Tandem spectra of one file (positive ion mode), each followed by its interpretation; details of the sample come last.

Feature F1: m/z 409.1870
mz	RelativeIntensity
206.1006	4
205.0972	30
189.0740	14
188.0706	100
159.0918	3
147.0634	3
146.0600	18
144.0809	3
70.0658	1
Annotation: Composition C22H25N4O4+; not identified further. Class: Indoles and derivatives. Eluted at 64 s.
Peaks: 146.0600 C9H8NO+ | 188.0706 C11H10NO2+ | 205.0972 C11H13N2O2+
Candidates for C11H12N2O2 [2M+H]+, with the chance of each: 30% Tryptophan, NC(Cc1c[nH]c2ccccc12)C(=O)O | 70% not listed

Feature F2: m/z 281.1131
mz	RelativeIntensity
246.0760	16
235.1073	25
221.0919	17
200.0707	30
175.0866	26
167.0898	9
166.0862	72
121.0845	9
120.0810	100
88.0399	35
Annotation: Asp-Phe, C13H16N2O5, [M+H]+, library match (level 2). SMILES NC(CC(=O)O)C(O)=NC(Cc1ccccc1)C(=O)O. Eluted at 68 s.
Peaks: 88.0399 C3H6NO2+ | 120.0810 C8H10N+ phenylalanine immonium | 166.0862 C9H12NO2+ | 175.0866 C10H11N2O+ | 200.0707 C12H10NO2+ (loss of CH7NO3) | 221.0919 C11H13N2O3+ (piece *C(N)C(O)=NC(Cc1ccccc1)C(=O)O) | 235.1073 C12H15N2O3+ (loss of CH2O2) | 246.0760 C13H12NO4+ (loss of H2O + NH3)

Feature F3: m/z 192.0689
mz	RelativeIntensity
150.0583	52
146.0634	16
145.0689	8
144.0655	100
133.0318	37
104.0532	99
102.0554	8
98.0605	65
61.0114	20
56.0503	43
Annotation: Neutral formula C7H13NO3S ([M+H]+); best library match N-acetyl-dl-methionine, SMILES CSCCC(NC(C)=O)C(=O)O. The spectrum does not separate it from CCCC(=O)NC(CS)C(=O)O. Eluted at 69 s.
Peaks: 56.0503 C3H6N+ | 61.0114 C2H5S+ | 98.0605 C5H8NO+ (loss of C2H6O2S) | 102.0554 C4H8NO2+ (loss of C3H6OS) | 104.0532 C4H10NS+ (loss of C3H4O3) | 133.0318 C5H9O2S+ (loss of C2H5NO) | 144.0655 C6H10NO3+ (loss of CH4S) | 146.0634 C6H12NOS+ (loss of CH2O2) | 150.0583 C5H12NO2S+ (loss of C2H2O)

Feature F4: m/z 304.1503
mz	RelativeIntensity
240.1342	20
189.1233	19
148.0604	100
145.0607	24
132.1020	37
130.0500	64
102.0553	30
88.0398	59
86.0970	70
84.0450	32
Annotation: C12H22N3O6+; most likely C12H21N3O6 as [M+H]+. No structure assigned. Eluted at 58 s.
Peaks: 84.0450 C4H6NO+ | 86.0970 C5H12N+ | 88.0398 C3H6NO2+ | 102.0553 C4H8NO2+ | 130.0500 C5H8NO3+ | 132.1020 C6H14NO2+ | 145.0607 C5H9N2O3+ | 148.0604 C5H10NO4+ | 189.1233 C8H17N2O3+ | 240.1342 C11H18N3O3+ (loss of CH2O2 + H2O)
Candidates for C12H21N3O6 [M+H]+, with the chance of each: 6% Asp-Gly-Ile, CCC(C)C(NC(=O)CNC(=O)C(N)CC(=O)O)C(=O)O | 6% Asp-Gly-Leu, CC(C)CC(NC(=O)CNC(=O)C(N)CC(=O)O)C(=O)O | 88% not listed

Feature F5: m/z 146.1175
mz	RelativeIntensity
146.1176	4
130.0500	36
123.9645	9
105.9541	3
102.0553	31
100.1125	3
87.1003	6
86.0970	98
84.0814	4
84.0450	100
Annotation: Composition C7H16NO2+; not identified further. Eluted at 52 s.
Peaks: 84.0450 C4H6NO+ (loss of C3H10O) | 86.0970 C5H12N+ (loss of C2H4O2) | 102.0553 C4H8NO2+ (loss of C3H8) | 146.1176 C7H16NO2+ precursor

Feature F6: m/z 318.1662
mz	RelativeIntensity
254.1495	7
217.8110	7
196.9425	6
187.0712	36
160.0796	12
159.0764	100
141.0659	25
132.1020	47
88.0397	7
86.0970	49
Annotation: C13H24N3O6+; most likely C13H23N3O6 as [M+H]+. No structure assigned. Eluted at 60 s.
Peaks: 86.0970 C5H12N+ | 88.0397 C3H6NO2+ | 132.1020 C6H14NO2+ | 141.0659 C6H9N2O2+ | 159.0764 C6H11N2O3+ | 187.0712 C7H11N2O4+
Candidates for C13H23N3O6 [M+H]+, with the chance of each: 18% Asp-Ala-Leu, CC(C)CC(NC(=O)C(C)NC(=O)C(N)CC(=O)O)C(=O)O | 11% Asp-Ala-Ile, CCC(C)C(NC(=O)C(C)NC(=O)C(N)CC(=O)O)C(=O)O | 71% not listed

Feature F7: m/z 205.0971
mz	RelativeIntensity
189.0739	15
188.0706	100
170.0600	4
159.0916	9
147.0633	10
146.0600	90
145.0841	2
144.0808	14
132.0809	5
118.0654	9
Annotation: [M+H]+, C11H12N2O2, NC(Cc1c[nH]c2ccccc12)C(=O)O, Tryptophan [level 2] Could also be O=C(O)CNCc1c[nH]c2ccccc12. Eluted at 61 s.
Peaks: 118.0654 C8H8N+ (loss of C3H5NO2) | 132.0809 C9H10N+ (loss of C2H3NO2) | 144.0808 C10H10N+ (loss of CH3NO2) | 146.0600 C9H8NO+ (loss of C2H5NO) | 159.0916 C10H11N2+ (loss of CH2O2) | 170.0600 C11H8NO+ (loss of H2O + NH3) | 188.0706 C11H10NO2+ (loss of NH3)

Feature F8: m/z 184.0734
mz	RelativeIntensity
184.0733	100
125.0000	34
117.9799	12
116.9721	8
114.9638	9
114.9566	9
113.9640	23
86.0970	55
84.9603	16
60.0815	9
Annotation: Composition C5H15NO4P+; not identified further. Eluted at 69 s.
Peaks: 60.0815 C3H10N+ | 86.0970 C5H12N+ (loss of H3PO4) | 125.0000 C2H6O4P+ (loss of C3H9N) | 184.0733 C5H15NO4P+ precursor

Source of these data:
Organism or sample type: Homo sapiens
Acquired on: Q Exactive
Study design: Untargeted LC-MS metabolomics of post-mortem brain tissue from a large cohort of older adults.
Sample metadata: material: brain tissue
Project: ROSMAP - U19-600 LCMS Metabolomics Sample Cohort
